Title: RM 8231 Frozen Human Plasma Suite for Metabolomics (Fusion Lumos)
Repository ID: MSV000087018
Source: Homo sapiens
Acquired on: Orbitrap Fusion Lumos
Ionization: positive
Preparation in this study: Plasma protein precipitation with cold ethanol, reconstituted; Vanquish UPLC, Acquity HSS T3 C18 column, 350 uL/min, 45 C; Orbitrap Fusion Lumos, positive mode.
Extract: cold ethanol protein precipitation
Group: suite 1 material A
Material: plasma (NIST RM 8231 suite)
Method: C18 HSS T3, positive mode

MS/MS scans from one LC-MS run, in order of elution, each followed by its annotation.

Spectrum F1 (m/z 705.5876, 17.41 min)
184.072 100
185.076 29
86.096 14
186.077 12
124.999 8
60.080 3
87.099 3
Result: Lipid: SM 34:0;O2 (C39H81N2O6P, [M+H]+). Only the total of carbons and double bonds is known.
Fragment ions: 86.096 = C5H12N+ | 124.999 = C2H6O4P+ | 184.072 = C5H15NO4P+

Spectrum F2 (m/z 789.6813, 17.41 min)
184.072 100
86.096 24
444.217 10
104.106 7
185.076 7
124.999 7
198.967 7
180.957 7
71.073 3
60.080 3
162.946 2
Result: Fragments are those of a sphingomyelin. Mass fits SM 40:0;O2, C45H93N2O6P, as [M+H]+.
Fragment ions: 86.096 = C5H12N+ | 104.106 = C5H14NO+ | 124.999 = C2H6O4P+ | 184.072 = C5H15NO4P+

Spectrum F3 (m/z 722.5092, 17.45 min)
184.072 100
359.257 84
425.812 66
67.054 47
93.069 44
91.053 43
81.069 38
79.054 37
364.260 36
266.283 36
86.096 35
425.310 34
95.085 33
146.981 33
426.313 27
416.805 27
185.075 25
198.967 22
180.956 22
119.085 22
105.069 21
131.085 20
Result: Composition C41H73NO7P+; not identified further. Class: Glycerophospholipids.
Fragment ions: 67.054 = C5H7+ | 79.054 = C6H7+ | 81.069 = C6H9+ | 86.096 = C5H12N+ | 91.053 = C7H7+ | 93.069 = C7H9+ | 95.085 = C7H11+ | 105.069 = C8H9+ | 119.085 = C9H11+ | 131.085 = C10H11+ | 184.072 = C5H15NO4P+ | 266.283 = C18H36N+ | 364.260 = C25H34NO+

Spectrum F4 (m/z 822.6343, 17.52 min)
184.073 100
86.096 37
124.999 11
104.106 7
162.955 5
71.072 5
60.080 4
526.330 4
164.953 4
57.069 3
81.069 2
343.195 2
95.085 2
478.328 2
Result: ether phosphatidylcholine; PC O-40:5; C48H88NO7P; [M+H]+.
Fragment ions: 86.096 = C5H12N+ | 104.106 = C5H14NO+ | 124.999 = C2H6O4P+ | 184.073 = C5H15NO4P+

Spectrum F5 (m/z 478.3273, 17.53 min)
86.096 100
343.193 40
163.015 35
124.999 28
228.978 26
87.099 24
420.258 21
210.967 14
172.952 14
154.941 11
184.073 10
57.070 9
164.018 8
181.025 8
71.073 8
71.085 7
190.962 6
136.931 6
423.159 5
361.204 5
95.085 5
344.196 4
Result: Composition C24H49NO6P+; not identified further.
Fragment ions: 57.070 = C4H9+ | 71.085 = C5H11+ | 86.096 = C5H12N+ | 95.085 = C7H11+ | 124.999 = C2H6O4P+ | 163.015 = C5H8O4P+ | 181.025 = C5H10O5P+ | 184.073 = C5H15NO4P+
